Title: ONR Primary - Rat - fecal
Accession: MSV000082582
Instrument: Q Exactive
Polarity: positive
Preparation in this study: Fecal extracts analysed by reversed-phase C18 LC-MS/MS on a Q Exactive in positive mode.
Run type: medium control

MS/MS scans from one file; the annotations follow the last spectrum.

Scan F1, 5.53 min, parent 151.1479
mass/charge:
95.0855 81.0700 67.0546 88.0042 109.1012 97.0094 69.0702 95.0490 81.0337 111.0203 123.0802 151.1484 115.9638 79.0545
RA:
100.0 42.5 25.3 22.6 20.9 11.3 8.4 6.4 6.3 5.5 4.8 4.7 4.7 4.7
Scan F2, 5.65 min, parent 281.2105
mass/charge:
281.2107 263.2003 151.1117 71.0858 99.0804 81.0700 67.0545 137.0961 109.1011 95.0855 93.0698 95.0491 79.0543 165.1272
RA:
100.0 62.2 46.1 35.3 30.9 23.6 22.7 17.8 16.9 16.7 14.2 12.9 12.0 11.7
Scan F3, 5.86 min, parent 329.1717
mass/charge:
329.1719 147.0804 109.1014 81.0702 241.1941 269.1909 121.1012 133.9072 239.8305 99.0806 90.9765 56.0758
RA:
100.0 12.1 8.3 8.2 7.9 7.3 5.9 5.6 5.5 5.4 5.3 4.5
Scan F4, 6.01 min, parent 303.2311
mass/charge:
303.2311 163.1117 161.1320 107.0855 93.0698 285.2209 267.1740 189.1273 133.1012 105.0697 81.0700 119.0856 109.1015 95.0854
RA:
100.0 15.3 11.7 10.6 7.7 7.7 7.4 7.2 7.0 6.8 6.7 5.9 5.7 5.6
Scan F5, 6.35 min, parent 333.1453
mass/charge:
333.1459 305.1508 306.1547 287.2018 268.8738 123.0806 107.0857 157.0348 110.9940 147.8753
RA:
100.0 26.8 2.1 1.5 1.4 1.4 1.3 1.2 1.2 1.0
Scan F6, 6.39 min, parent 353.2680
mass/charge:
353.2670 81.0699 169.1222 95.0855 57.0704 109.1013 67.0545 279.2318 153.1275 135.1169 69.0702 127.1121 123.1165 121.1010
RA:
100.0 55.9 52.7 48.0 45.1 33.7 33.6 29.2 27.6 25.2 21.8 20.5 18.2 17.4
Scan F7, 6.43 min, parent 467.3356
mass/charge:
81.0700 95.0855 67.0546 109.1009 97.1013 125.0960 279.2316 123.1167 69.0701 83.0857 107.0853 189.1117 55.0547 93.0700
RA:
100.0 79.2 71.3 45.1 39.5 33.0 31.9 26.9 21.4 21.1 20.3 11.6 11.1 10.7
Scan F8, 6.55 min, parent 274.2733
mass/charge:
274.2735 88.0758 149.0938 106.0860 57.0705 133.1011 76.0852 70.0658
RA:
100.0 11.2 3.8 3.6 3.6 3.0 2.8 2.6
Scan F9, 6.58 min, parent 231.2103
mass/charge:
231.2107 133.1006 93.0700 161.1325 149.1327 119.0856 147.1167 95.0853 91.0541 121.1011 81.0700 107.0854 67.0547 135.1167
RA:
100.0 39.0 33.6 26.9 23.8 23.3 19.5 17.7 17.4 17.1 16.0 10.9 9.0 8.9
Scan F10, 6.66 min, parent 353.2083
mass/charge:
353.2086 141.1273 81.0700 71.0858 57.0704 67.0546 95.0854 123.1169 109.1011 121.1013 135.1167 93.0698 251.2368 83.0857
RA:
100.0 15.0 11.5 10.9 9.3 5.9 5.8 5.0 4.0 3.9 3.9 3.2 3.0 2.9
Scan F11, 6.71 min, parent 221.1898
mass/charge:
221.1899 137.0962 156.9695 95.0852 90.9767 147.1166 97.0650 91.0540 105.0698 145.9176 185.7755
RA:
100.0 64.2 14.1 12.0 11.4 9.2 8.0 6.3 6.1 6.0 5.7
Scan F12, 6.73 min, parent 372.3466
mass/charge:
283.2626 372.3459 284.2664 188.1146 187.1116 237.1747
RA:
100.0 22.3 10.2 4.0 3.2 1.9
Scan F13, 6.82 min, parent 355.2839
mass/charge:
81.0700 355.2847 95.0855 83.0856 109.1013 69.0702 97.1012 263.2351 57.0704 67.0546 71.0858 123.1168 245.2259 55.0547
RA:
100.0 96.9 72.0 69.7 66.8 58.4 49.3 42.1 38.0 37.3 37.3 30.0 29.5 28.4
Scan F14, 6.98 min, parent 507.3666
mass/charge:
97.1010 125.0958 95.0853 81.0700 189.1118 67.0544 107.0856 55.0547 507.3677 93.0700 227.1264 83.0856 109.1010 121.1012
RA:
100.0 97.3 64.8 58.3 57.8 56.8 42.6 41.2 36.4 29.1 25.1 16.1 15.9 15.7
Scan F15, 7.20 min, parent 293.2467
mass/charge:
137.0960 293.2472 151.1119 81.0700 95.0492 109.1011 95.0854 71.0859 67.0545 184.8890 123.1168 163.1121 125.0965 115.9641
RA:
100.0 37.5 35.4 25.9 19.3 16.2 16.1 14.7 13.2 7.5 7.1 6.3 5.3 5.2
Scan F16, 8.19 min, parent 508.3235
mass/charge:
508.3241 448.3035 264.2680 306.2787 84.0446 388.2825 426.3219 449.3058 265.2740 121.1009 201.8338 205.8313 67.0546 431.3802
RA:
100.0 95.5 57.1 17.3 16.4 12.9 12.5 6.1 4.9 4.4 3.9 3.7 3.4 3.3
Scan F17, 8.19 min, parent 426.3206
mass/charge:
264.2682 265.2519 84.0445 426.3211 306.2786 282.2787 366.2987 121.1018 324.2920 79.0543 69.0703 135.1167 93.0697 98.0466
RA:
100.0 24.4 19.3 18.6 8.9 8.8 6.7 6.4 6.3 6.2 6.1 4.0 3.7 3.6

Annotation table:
F1 (151.1479): Ion formula C11H19+; adduct and structure open.
F2 (281.2105): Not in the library, but it fragments like FA 18:3;O offset by -14.0157 = -CH2. 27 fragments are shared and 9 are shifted. So [M+H]+ of C17H28O3. Suggests one CH2 fewer (demethylated form or lower homolog). The formula is firmer than the structure.
F3 (329.1717): Ion formula C18H26NaO4+; adduct and structure open. This ion alone may not settle the call. (p = 0.98)
F4 (303.2311): Fragments: 163.1117 C11H15O+, 161.1320 C12H17+. Ion formula C20H31O2+; adduct and structure open. (p = 1.00)
F5 (333.1453): Ion formula C20H22NaO3+; adduct and structure open. This ion alone may not settle the call.
F6 (353.2680): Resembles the [M+H-H2O]+ spectrum of MG 16:1 (m/z 311.2581); the precursor differs by +C2H2O. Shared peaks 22, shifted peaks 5. Ion formula C21H37O4+. Treat the relationship as a lead only.
F7 (467.3356): Ion formula C27H47O6+; adduct and structure open. Class: Fatty Acyls. (p = 0.97)
F8 (274.2733): Ion formula C16H36NO2+; adduct and structure open.
Possible structures (probability): 0.30 Palmitic acid, CCCCCCCCCCCCCCCC(=O)O as [M+NH4]+ | 0.28 Lauryldiethanolamine, CCCCCCCCCCCCN(CCO)CCO as [M+H]+ | 0.04 Methyl pentadecanoate, CCCCCCCCCCCCCCC(=O)OC as [M+NH4]+ | 0.38 none of these
F9 (231.2103): Fragments: 161.1325 C12H17+, 149.1327 C11H17+, 133.1006 C10H13+, 93.0700 C7H9+. Ion formula C17H27+; adduct and structure open. (p = 1.00)
F10 (353.2083): Fragments: 141.1273 C9H17O+, 81.0700 C6H9+, 71.0858 C5H11+. Formula only (level 4): C21H30O3, [M+Na]+.
F11 (221.1898): Ion formula C15H25O+; adduct and structure open.
F12 (372.3466): Ion formula C22H46NO3+; adduct and structure open.
F13 (355.2839): Ion formula C21H39O4+; adduct and structure open. (p = 1.00)
F14 (507.3666): Ion formula C30H51O6+; adduct and structure open.
F15 (293.2467): Peaks explained: 151.1119 C10H15O+, 137.0960 C9H13O+, 109.1011 C8H13+, 95.0854 C7H11+, 95.0492 C6H7O+, 81.0700 C6H9+. Ion formula C19H33O2+; adduct and structure open. (p = 0.99)
F16 (508.3235): Fragment formulas: 448.3035 C24H43NNaO5+, 306.2787 C20H36NO+, 264.2680 C18H34N+, 84.0446 C4H6NO+. Likely formula C26H47NO7 ([M+Na]+, ion C26H47NNaO7+). Class: Carboxylic acids and derivatives. (p = 0.97).
Possible structures for C26H47NO7 [M+Na]+ (probability): 0.33 [(2S,3S,4R)-2-acetamido-3,4-diacetyloxyoctadecyl] acetate, CCCCCCCCCCCCCCC(OC(C)=O)C(OC(C)=O)C(COC(C)=O)NC(C)=O | 0.07 CC(=O)NC(COC(C)=O)C(OC(C)=O)C(CCCCCCCCCCCC(C)C)OC(C)=O (in silico) | 0.05 [(2R,3R,6S)-2-acetamido-3,6-diacetyloxyoctadecyl] acetate, CCCCCCCCCCCCC(CCC(OC(C)=O)C(COC(C)=O)NC(C)=O)OC(C)=O | 0.55 none of these
F17 (426.3206): Assigned ions: 265.2519 C18H33O+, 264.2682 C18H34N+, 84.0445 C4H6NO+. Ion formula C24H44NO5+; adduct and structure open. Class: Carboxylic acids and derivatives. (p = 0.99)
